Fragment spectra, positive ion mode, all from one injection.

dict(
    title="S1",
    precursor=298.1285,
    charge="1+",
    peaks={120.0808: (149, "C8H10N+"), 131.0576: 48, 132.0808: (51, "C9H10N+"), 166.0862: (80, "C9H12NO2+"), 178.0862: (47, "C10H12NO2+"), 198.0912: (93, "C13H12NO+"), 216.1019: (110, "C13H14NO2+"), 234.1124: (776, "C13H16NO3+"), 235.1159: 53, 244.0968: (97, "C14H14NO3+"), 252.1230: (152, "C13H18NO4+"), 262.1073: (999, "C14H16NO4+"), 263.1107: 80, 280.1178: (936, "C14H18NO5+"), 281.1214: 73}
)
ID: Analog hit: a known compound | O=CC(NC(Cc1ccccc1)C(=O)O)C(O)C(O)C(O)CO | [M+H]+ | delta -30.0106 | -CH2O. 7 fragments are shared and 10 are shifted. Likely C14H19NO6, observed as [M+H]+. Treat the relationship as a lead only. RT 0.6 min.

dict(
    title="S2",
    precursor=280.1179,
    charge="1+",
    peaks={108.0444: (50, "C6H6NO+"), 120.0808: (281, "C8H10N+"), 130.0652: (63, "C9H8N+"), 131.0577: 115, 132.0808: (90, "C9H10N+"), 144.0808: (66, "C10H10N+"), 156.0810: (81, "C11H10N+"), 166.0863: (65, "C9H12NO2+"), 178.0863: (46, "C10H12NO2+"), 180.0656: (69, "C9H10NO3+"), 198.0913: (161, "C13H12NO+"), 216.1020: (190, "C13H14NO2+"), 226.0710: (88, "C10H12NO5+"), 234.1125: (999, "C13H16NO3+"), 235.1162: 65, 244.0817: 80, 244.0968: (111, "C14H14NO3+"), 244.1175: 44, 252.1230: (78, "C13H18NO4+"), 262.0923: 118, 262.1073: (913, "C14H16NO4+"), 262.1276: 79, 263.1117: 50, 280.1179: (434, "C14H18NO5+ (precursor)")}
)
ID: The ion is C14H18NO5+. Class: Carboxylic acids and derivatives. RT 0.6 min.

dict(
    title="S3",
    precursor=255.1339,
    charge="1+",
    peaks={126.0550: (45, "C6H8NO2+"), 128.0706: (59, "C6H10NO2+"), 130.0863: (209, "C6H12NO2+"), 148.1121: (165, "C10H14N+"), 164.1071: (98, "C10H14NO+"), 182.1176: (49, "C10H16NO2+"), 191.1179: (673, "C11H15N2O+"), 191.9715: 142, 192.1019: (399, "C11H14NO2+"), 209.1285: (60, "C11H17N2O2+"), 210.0761: (98, "C10H12NO4+"), 214.9875: 50, 227.1390: (999, "C11H19N2O3+"), 228.1428: 64, 237.1233: (476, "C12H17N2O3+"), 238.1074: (78, "C12H16NO4+"), 255.1339: (586, "C12H19N2O4+ (precursor)")}
)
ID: The ion is C12H19N2O4+. Class: Carboxylic acids and derivatives. RT 0.6 min.

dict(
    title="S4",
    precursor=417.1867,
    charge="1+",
    peaks={112.0393: (56, "C5H6NO2+"), 164.1071: (151, "C10H14NO+"), 176.1070: (56, "C11H14NO+"), 185.1649: (139, "C10H21N2O+"), 189.0544: (46, "C11H9O3+"), 190.0862: (277, "C11H12NO2+"), 192.1019: (290, "C11H14NO2+"), 194.1176: (126, "C11H16NO2+"), 208.0970: (93, "C11H14NO3+"), 215.1392: (107, "C10H19N2O3+"), 218.0809: (78, "C12H12NO3+"), 227.1392: (57, "C11H19N2O3+"), 236.0918: (967, "C12H14NO4+"), 237.0956: 73, 237.1233: (104, "C12H17N2O3+"), 238.1073: (54, "C12H16NO4+"), 255.1340: (224, "C12H19N2O4+"), 273.1597: (47, "C16H21N2O2+"), 301.1546: (108, "C17H21N2O3+"), 315.1341: (48, "C17H19N2O4+"), 333.1445: (999, "C17H21N2O5+"), 334.1475: 91, 345.1443: (46, "C18H21N2O5+"), 363.1551: (703, "C18H23N2O6+"), 364.1584: 56, 381.1662: (125, "C18H25N2O7+"), 399.1756: (142, "C18H27N2O8+"), 417.1858: (126, "C18H29N2O9+ (precursor)")}
)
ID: C18H29N2O9+; most likely C18H28N2O9 as [M+H]+. No structure assigned. RT 0.7 min.

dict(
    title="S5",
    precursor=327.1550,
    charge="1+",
    peaks={116.0705: (56, "C5H10NO2+"), 120.0808: (92, "C8H10N+"), 126.0550: (141, "C6H8NO2+"), 130.0497: (56, "C5H8NO3+"), 130.0863: (124, "C6H12NO2+"), 138.0913: (102, "C8H12NO+"), 140.1069: (60, "C8H14NO+"), 156.1020: (332, "C8H14NO2+"), 164.0706: (101, "C9H10NO2+"), 164.1071: (98, "C10H14NO+"), 166.0863: (99, "C9H12NO2+"), 178.0862: (59, "C10H12NO2+"), 184.0968: (60, "C9H14NO3+"), 190.0862: (111, "C11H12NO2+"), 192.0654: (187, "C10H10NO3+"), 192.1018: (999, "C11H14NO2+"), 193.1053: 61, 194.1175: (82, "C11H16NO2+"), 218.0812: (77, "C12H12NO3+"), 236.0918: (286, "C12H14NO4+"), 237.1234: (66, "C12H17N2O3+"), 238.0709: (239, "C11H12NO5+"), 255.1340: (89, "C12H19N2O4+"), 263.1388: (88, "C14H19N2O3+"), 264.1229: (123, "C14H18NO4+"), 292.1178: (164, "C15H18NO5+"), 310.1286: (200, "C15H20NO6+"), 327.1548: (278, "C15H23N2O6+ (precursor)")}
)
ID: The ion is C15H23N2O6+. RT 0.7 min.

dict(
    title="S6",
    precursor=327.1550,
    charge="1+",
    peaks={120.0808: (27, "C8H10N+"), 138.0913: (78, "C8H12NO+"), 154.0737: (37, "C7H10N2O2+•"), 156.1021: (303, "C8H14NO2+"), 164.0707: (40, "C9H10NO2+"), 166.0864: (36, "C9H12NO2+"), 190.0862: (95, "C11H12NO2+"), 192.1019: (187, "C11H14NO2+"), 194.1175: (62, "C11H16NO2+"), 198.0908: (22, "C13H12NO+"), 208.0969: (23, "C11H14NO3+"), 222.0761: (26, "C11H12NO4+"), 226.0952: (82, "C10H14N2O4+•"), 236.0917: (161, "C12H14NO4+"), 237.1235: (46, "C12H17N2O3+"), 238.0710: (22, "C11H12NO5+"), 244.0972: (33, "C14H14NO3+"), 245.1286: (41, "C14H17N2O2+"), 255.1336: (37, "C12H19N2O4+"), 262.1073: (37, "C14H16NO4+"), 263.1112: 23, 263.1392: (30, "C14H19N2O3+"), 280.1177: (39, "C14H18NO5+"), 281.1497: (73, "C14H21N2O4+"), 290.1020: 36, 309.1438: (38, "C15H21N2O5+"), 310.1283: (42, "C15H20NO6+"), 327.1551: (999, "C15H23N2O6+ (precursor)")}
)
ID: C15H23N2O6+; most likely C15H22N2O6 as [M+H]+. No structure assigned. RT 0.8 min.
Candidates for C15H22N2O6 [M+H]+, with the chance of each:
  NCCCCC(NC(Cc1ccc(O)c(O)c1)C(=O)O)C(=O)O (in silico), p=0.08
  NC(CCCCNC(Cc1ccc(O)c(O)c1)C(=O)O)C(=O)O (in silico), p=0.05
  none of these, p=0.87

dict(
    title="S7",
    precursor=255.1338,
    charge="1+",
    peaks={125.0710: (63, "C6H9N2O+"), 126.0550: (64, "C6H8NO2+"), 128.0706: (84, "C6H10NO2+"), 130.0863: (52, "C6H12NO2+"), 138.0550: (497, "C7H8NO2+"), 148.1120: (101, "C10H14N+"), 164.0707: (42, "C9H10NO2+"), 175.1230: (178, "C11H15N2+"), 182.0812: (47, "C9H12NO3+"), 184.0604: (317, "C8H10NO4+"), 191.1179: (44, "C11H15N2O+"), 191.9715: 117, 192.0657: (44, "C10H10NO3+"), 192.1019: (710, "C11H14NO2+"), 193.1052: 45, 210.0761: (134, "C10H12NO4+"), 214.9875: 57, 219.1129: (51, "C12H15N2O2+"), 227.1390: (60, "C11H19N2O3+"), 228.0867: 142, 236.1281: 83, 237.1232: (999, "C12H17N2O3+"), 238.0710: 180, 238.1075: (90, "C12H16NO4+"), 238.1264: 69, 255.1338: (639, "C12H19N2O4+ (precursor)")}
)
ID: C12H19N2O4+; most likely C12H18N2O4 as [M+H]+. No structure assigned. Class: Carboxylic acids and derivatives. RT 0.8 min.

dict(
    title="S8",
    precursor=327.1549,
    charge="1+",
    peaks={138.0913: (17, "C8H12NO+"), 144.1020: (11, "C7H14NO2+"), 154.0737: (42, "C7H10N2O2+•"), 156.1020: (55, "C8H14NO2+"), 166.0864: (9, "C9H12NO2+"), 190.0863: (28, "C11H12NO2+"), 192.1019: (33, "C11H14NO2+"), 194.1175: (11, "C11H16NO2+"), 196.1206: (115, "C10H16N2O2+•"), 197.1283: (8, "C10H17N2O2+"), 198.0911: (9, "C13H12NO+"), 226.0950: (57, "C10H14N2O4+•"), 236.0919: (38, "C12H14NO4+"), 237.0955: 9, 237.1233: (9, "C12H17N2O3+"), 244.0966: (10, "C14H14NO3+"), 245.1003: 10, 262.1071: (22, "C14H16NO4+"), 263.1389: (11, "C14H19N2O3+"), 280.1179: (19, "C14H18NO5+"), 281.1212: 10, 281.1497: (53, "C14H21N2O4+"), 290.1025: 18, 291.1059: 11, 308.1134: 10, 309.1443: (15, "C15H21N2O5+"), 310.1276: (9, "C15H20NO6+"), 327.1551: (999, "C15H23N2O6+ (precursor)")}
)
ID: The ion is C15H23N2O6+. RT 0.9 min.

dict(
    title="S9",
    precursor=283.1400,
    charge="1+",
    peaks={112.0869: (294, "C5H10N3+"), 113.0710: (18, "C5H9N2O+"), 126.0548: (17, "C6H8NO2+"), 130.0975: (45, "C5H12N3O+"), 178.0862: (83, "C10H12NO2+"), 180.1020: (19, "C10H14NO2+"), 182.0924: (107, "C8H12N3O2+"), 222.1238: (22, "C11H16N3O2+"), 223.1077: (54, "C11H15N2O3+"), 239.1492: (25, "C11H19N4O2+"), 265.1295: (24, "C12H17N4O3+"), 266.1136: (393, "C12H16N3O4+"), 266.1369: (69, "C12H18N4O3+•"), 267.1171: 28, 283.1402: (999, "C12H19N4O4+ (precursor)")}
)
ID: C12H19N4O4+; most likely C12H18N4O4 as [M+H]+. No structure assigned. Class: Carboxylic acids and derivatives. RT 0.9 min.

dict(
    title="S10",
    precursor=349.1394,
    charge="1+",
    peaks={112.1123: (167, "C7H14N+"), 130.0653: (162, "C9H8N+"), 132.1021: (85, "C6H14NO2+"), 136.0619: 117, 144.0809: (225, "C10H10N+"), 144.1019: (81, "C7H14NO2+"), 146.0601: (102, "C9H8NO+"), 156.0809: (199, "C11H10N+"), 158.1176: (999, "C8H16NO2+"), 178.0862: (109, "C10H12NO2+"), 184.0601: (77, "C8H10NO4+"), 188.0706: (439, "C11H10NO2+"), 202.0859: (140, "C12H12NO2+"), 210.0911: (125, "C14H12NO+"), 218.0660: (88, "C8H12NO6+"), 229.0971: (555, "C13H13N2O2+"), 230.0808: (129, "C13H12NO3+"), 258.1124: (186, "C15H16NO3+"), 271.1074: (98, "C15H15N2O3+"), 276.1228: (270, "C15H18NO4+"), 285.0755: (122, "C16H13O5+"), 301.1181: (122, "C16H17N2O4+"), 303.1358: 133, 330.1172: 80, 331.1288: (576, "C17H19N2O5+"), 332.1128: (627, "C17H18NO6+"), 332.1312: 87, 349.1395: (528, "C17H21N2O6+ (precursor)")}
)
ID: The ion is C17H21N2O6+. RT 0.9 min.

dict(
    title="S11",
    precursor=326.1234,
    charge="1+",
    peaks={120.0808: (148, "C8H10N+"), 144.0808: (171, "C10H10N+"), 166.0863: (114, "C9H12NO2+"), 190.0862: (297, "C11H12NO2+"), 192.1018: (80, "C11H14NO2+"), 196.1207: 101, 198.0913: (71, "C13H12NO+"), 206.0812: (41, "C11H12NO3+"), 208.0967: (51, "C11H14NO3+"), 226.0861: (56, "C14H12NO2+"), 234.1124: (58, "C13H16NO3+"), 236.0917: (999, "C12H14NO4+"), 237.0953: 79, 244.0967: (83, "C14H14NO3+"), 262.1074: (184, "C14H16NO4+"), 280.1179: (235, "C14H18NO5+"), 290.1023: (123, "C15H16NO5+"), 308.1127: (74, "C15H18NO6+"), 326.1235: (97, "C15H20NO7+ (precursor)")}
)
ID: C15H20NO7+; most likely C15H19NO7 as [M+H]+. No structure assigned. RT 1.0 min.

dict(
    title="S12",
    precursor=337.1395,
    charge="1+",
    peaks={112.0870: 108, 130.0651: (127, "C9H8N+"), 132.0808: (128, "C9H10N+"), 144.0809: (166, "C10H10N+"), 146.0600: (132, "C9H8NO+"), 156.0809: (127, "C11H10N+"), 188.0559: (258, "C7H10NO5+"), 188.0706: (957, "C11H10NO2+"), 202.0862: (245, "C12H12NO2+"), 210.0915: (109, "C14H12NO+"), 217.0971: (117, "C12H13N2O2+"), 228.1018: (209, "C14H14NO2+"), 229.0972: (999, "C13H13N2O2+"), 230.1008: 92, 246.1125: (215, "C14H16NO3+"), 254.0813: (94, "C15H12NO3+"), 255.1130: (81, "C15H15N2O2+"), 256.1071: 72, 259.1078: (371, "C14H15N2O3+"), 265.0974: (142, "C16H13N2O2+"), 271.1078: (294, "C15H15N2O3+"), 273.1234: (183, "C15H17N2O3+"), 277.1183: (253, "C14H17N2O4+"), 283.1077: (191, "C16H15N2O3+"), 301.1183: (500, "C16H17N2O4+"), 302.1021: (693, "C16H16NO5+"), 302.1140: 152, 319.1264: 362}
)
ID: C16H21N2O6+; most likely C16H20N2O6 as [M+H]+. No structure assigned. RT 1.0 min.
Candidates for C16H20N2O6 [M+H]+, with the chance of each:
  NC(Cc1cn(C2OCC(O)C(O)C2O)c2ccccc12)C(=O)O, p=0.08
  NC(Cc1c(C2OCC(O)C(O)C2O)[nH]c2ccccc12)C(=O)O, p=0.08
  NC(Cc1cn(C2OC(CO)C(O)C2O)c2ccccc12)C(=O)O (in silico), p=0.05
  O=C(O)C1Cc2c([nH]c3ccccc23)C(C(O)C(O)C(O)CO)N1, p=0.05
  none of these, p=0.74

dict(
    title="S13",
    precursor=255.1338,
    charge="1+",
    peaks={126.0550: (60, "C6H8NO2+"), 130.0863: (287, "C6H12NO2+"), 192.1019: (999, "C11H14NO2+"), 193.1053: 65, 237.1229: (73, "C12H17N2O3+"), 255.1339: (127, "C12H19N2O4+ (precursor)")}
)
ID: C12H19N2O4+; most likely C12H18N2O4 as [M+H]+. No structure assigned. Class: Carboxylic acids and derivatives. RT 1.0 min.
Candidates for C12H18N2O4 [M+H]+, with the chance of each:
  Furosine, NC(CCCCNCC(=O)c1ccco1)C(=O)O, p=0.25
  Pyridosine, Cc1cc(=O)c(O)cn1CCCCC(N)C(=O)O, p=0.07
  none of these, p=0.68

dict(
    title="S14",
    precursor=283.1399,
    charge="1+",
    peaks={112.0870: (280, "C5H10N3+"), 126.0550: (17, "C6H8NO2+"), 130.0975: (46, "C5H12N3O+"), 178.0863: (78, "C10H12NO2+"), 180.1019: (17, "C10H14NO2+"), 182.0924: (102, "C8H12N3O2+"), 194.1176: (15, "C11H16NO2+"), 222.1237: (17, "C11H16N3O2+"), 223.1078: (47, "C11H15N2O3+"), 265.1295: (23, "C12H17N4O3+"), 266.1136: (372, "C12H16N3O4+"), 267.1171: 24, 283.1401: (999, "C12H19N4O4+ (precursor)")}
)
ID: C12H19N4O4+; most likely C12H18N4O4 as [M+H]+. No structure assigned. Class: Carboxylic acids and derivatives. RT 1.1 min.

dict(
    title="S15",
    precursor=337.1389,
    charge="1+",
    peaks={130.0652: (122, "C9H8N+"), 132.0808: (104, "C9H10N+"), 144.0807: (83, "C10H10N+"), 146.0600: (118, "C9H8NO+"), 156.0809: (112, "C11H10N+"), 168.0809: (64, "C12H10N+"), 183.0917: (50, "C12H11N2+"), 188.0558: (244, "C7H10NO5+"), 188.0706: (754, "C11H10NO2+"), 189.0738: 68, 202.0862: (246, "C12H12NO2+"), 205.0972: (56, "C11H13N2O2+"), 210.0914: (107, "C14H12NO+"), 228.1017: (175, "C14H14NO2+"), 229.0972: (999, "C13H13N2O2+"), 230.1008: 77, 246.1125: (236, "C14H16NO3+"), 254.0812: (82, "C15H12NO3+"), 259.1078: (59, "C14H15N2O3+"), 271.1077: (141, "C15H15N2O3+"), 273.1233: (113, "C15H17N2O3+"), 283.1077: (171, "C16H15N2O3+"), 284.0916: (83, "C16H14NO4+"), 301.1183: (336, "C16H17N2O4+"), 302.1021: (880, "C16H16NO5+"), 303.1054: 82, 319.1282: (231, "C16H19N2O5+"), 337.1377: (47, "C16H21N2O6+ (precursor)")}
)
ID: C16H21N2O6+; most likely C16H20N2O6 as [M+H]+. No structure assigned. RT 1.1 min.
Candidates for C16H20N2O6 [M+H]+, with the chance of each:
  NC(Cc1cn(C2OCC(O)C(O)C2O)c2ccccc12)C(=O)O, p=0.08
  NC(Cc1c(C2OCC(O)C(O)C2O)[nH]c2ccccc12)C(=O)O, p=0.08
  NC(Cc1cn(C2OC(CO)C(O)C2O)c2ccccc12)C(=O)O (in silico), p=0.05
  O=C(O)C1Cc2c([nH]c3ccccc23)C(C(O)C(O)C(O)CO)N1, p=0.05
  none of these, p=0.74

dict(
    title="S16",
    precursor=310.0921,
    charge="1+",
    peaks={105.0369: 65, 126.0550: (207, "C6H8NO2+"), 140.1070: 49, 164.0707: (122, "C9H10NO2+"), 180.0655: (96, "C9H10NO3+"), 182.0813: (241, "C9H12NO3+"), 192.0655: (999, "C10H10NO3+"), 193.0688: 59, 202.0860: (65, "C12H12NO2+"), 210.0761: (227, "C10H12NO4+"), 246.0761: (57, "C13H12NO4+"), 264.0869: (57, "C13H14NO5+"), 310.0922: (54, "C14H16NO7+ (precursor)")}
)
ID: The ion is C14H16NO7+. RT 1.1 min.

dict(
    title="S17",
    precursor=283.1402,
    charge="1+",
    peaks={112.0870: (265, "C5H10N3+"), 113.0711: (18, "C5H9N2O+"), 123.0805: (16, "C8H11O+"), 126.0550: (32, "C6H8NO2+"), 130.0976: (49, "C5H12N3O+"), 152.0319: 33, 154.0838: 25, 178.0863: (94, "C10H12NO2+"), 180.0655: (17, "C9H10NO3+"), 182.0925: (111, "C8H12N3O2+"), 192.1017: (21, "C11H14NO2+"), 194.1178: (33, "C11H16NO2+"), 222.1240: (17, "C11H16N3O2+"), 223.1078: (51, "C11H15N2O3+"), 249.0870: 17, 265.1168: 21, 265.1294: (23, "C12H17N4O3+"), 266.1136: (395, "C12H16N3O4+"), 267.1173: 25, 283.1403: (999, "C12H19N4O4+ (precursor)")}
)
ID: C12H19N4O4+; most likely C12H18N4O4 as [M+H]+. No structure assigned. Class: Carboxylic acids and derivatives. RT 1.2 min.

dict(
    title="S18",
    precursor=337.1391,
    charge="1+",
    peaks={130.0652: (100, "C9H8N+"), 132.0808: (104, "C9H10N+"), 144.0808: (87, "C10H10N+"), 146.0600: (110, "C9H8NO+"), 156.0810: (119, "C11H10N+"), 168.0807: (76, "C12H10N+"), 183.0919: (48, "C12H11N2+"), 188.0557: (253, "C7H10NO5+"), 188.0706: (764, "C11H10NO2+"), 189.0739: 42, 202.0862: (235, "C12H12NO2+"), 205.0973: (61, "C11H13N2O2+"), 210.0913: (70, "C14H12NO+"), 228.1017: (184, "C14H14NO2+"), 229.0972: (999, "C13H13N2O2+"), 230.1007: 59, 246.1125: (232, "C14H16NO3+"), 254.0812: (76, "C15H12NO3+"), 255.1126: (42, "C15H15N2O2+"), 271.1078: (147, "C15H15N2O3+"), 273.1232: (98, "C15H17N2O3+"), 283.1078: (176, "C16H15N2O3+"), 284.0918: (83, "C16H14NO4+"), 301.1183: (320, "C16H17N2O4+"), 302.1023: (842, "C16H16NO5+"), 303.1058: 72, 319.1287: (260, "C16H19N2O5+"), 337.1367: (77, "C16H21N2O6+ (precursor)")}
)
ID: C16H21N2O6+; most likely C16H20N2O6 as [M+H]+. No structure assigned. RT 1.2 min.
Candidates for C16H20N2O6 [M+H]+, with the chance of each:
  NC(Cc1cn(C2OCC(O)C(O)C2O)c2ccccc12)C(=O)O, p=0.08
  NC(Cc1c(C2OCC(O)C(O)C2O)[nH]c2ccccc12)C(=O)O, p=0.08
  NC(Cc1cn(C2OC(CO)C(O)C2O)c2ccccc12)C(=O)O (in silico), p=0.05
  O=C(O)C1Cc2c([nH]c3ccccc23)C(C(O)C(O)C(O)CO)N1, p=0.05
  none of these, p=0.74

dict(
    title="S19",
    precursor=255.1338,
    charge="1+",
    peaks={126.0549: (105, "C6H8NO2+"), 130.0863: (269, "C6H12NO2+"), 192.0656: (108, "C10H10NO3+"), 192.1018: (999, "C11H14NO2+"), 193.1052: 63, 237.1233: (75, "C12H17N2O3+"), 238.0709: 65, 255.1338: (100, "C12H19N2O4+ (precursor)")}
)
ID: C12H19N2O4+; most likely C12H18N2O4 as [M+H]+. No structure assigned. Class: Carboxylic acids and derivatives. RT 1.2 min.
Candidates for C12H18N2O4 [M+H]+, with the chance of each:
  Furosine, NC(CCCCNCC(=O)c1ccco1)C(=O)O, p=0.25
  Pyridosine, Cc1cc(=O)c(O)cn1CCCCC(N)C(=O)O, p=0.07
  none of these, p=0.68

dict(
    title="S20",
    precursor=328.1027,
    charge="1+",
    peaks={126.0549: (120, "C6H8NO2+"), 164.0706: (53, "C9H10NO2+"), 180.0655: (157, "C9H10NO3+"), 182.0812: (153, "C9H12NO3+"), 192.0654: (999, "C10H10NO3+"), 193.0688: 67, 202.0861: (41, "C12H12NO2+"), 210.0760: (475, "C10H12NO4+"), 220.0604: (47, "C11H10NO4+"), 238.0709: (442, "C11H12NO5+"), 246.0760: (101, "C13H12NO4+"), 264.0865: (59, "C13H14NO5+"), 292.0814: (60, "C14H14NO6+"), 310.0920: (172, "C14H16NO7+")}
)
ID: C14H18NO8+; most likely C14H17NO8 as [M+H]+. No structure assigned. RT 1.2 min.

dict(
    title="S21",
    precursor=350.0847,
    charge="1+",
    peaks={120.0809: (34, "C8H10N+"), 138.0549: (42, "C7H8NO2+"), 148.0368: (29, "C6H7NNaO2+"), 160.0370: (77, "C7H7NNaO2+"), 166.0864: (43, "C9H12NO2+"), 184.0606: (155, "C8H10NO4+"), 219.0503: (81, "C8H11O7+"), 220.0582: (538, "C9H11NNaO4+"), 220.0969: (131, "C12H14NO3+"), 221.0617: 29, 246.0736: (22, "C11H13NNaO4+"), 260.0529: (37, "C11H11NNaO5+"), 276.0844: (28, "C12H15NNaO5+"), 278.0635: (95, "C11H13NNaO6+"), 286.0685: (23, "C13H13NNaO5+"), 288.0839: (56, "C13H15NNaO5+"), 314.0639: 24, 350.0848: (999, "C14H17NNaO8+ (precursor)")}
)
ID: C14H17NNaO8+; most likely C14H17NO8 as [M+Na]+. No structure assigned. RT 1.3 min.

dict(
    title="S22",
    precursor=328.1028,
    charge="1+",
    peaks={126.0550: (129, "C6H8NO2+"), 164.0707: (46, "C9H10NO2+"), 180.0655: (160, "C9H10NO3+"), 182.0812: (149, "C9H12NO3+"), 192.0655: (999, "C10H10NO3+"), 193.0690: 49, 202.0862: (41, "C12H12NO2+"), 210.0761: (474, "C10H12NO4+"), 220.0605: (42, "C11H10NO4+"), 238.0710: (438, "C11H12NO5+"), 246.0761: (111, "C13H12NO4+"), 264.0866: (66, "C13H14NO5+"), 292.0815: (57, "C14H14NO6+"), 310.0921: (178, "C14H16NO7+")}
)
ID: C14H18NO8+; most likely C14H17NO8 as [M+H]+. No structure assigned. RT 1.3 min.

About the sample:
Sample origin: Streptomyces sp.
Acquired on: Q Exactive
Study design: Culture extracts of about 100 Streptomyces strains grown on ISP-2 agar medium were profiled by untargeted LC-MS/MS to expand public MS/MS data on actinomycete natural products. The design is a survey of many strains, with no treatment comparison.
Extract: methanol
Material: culture extract
Medium: ISP-2 agar
Time: 14 days
Method: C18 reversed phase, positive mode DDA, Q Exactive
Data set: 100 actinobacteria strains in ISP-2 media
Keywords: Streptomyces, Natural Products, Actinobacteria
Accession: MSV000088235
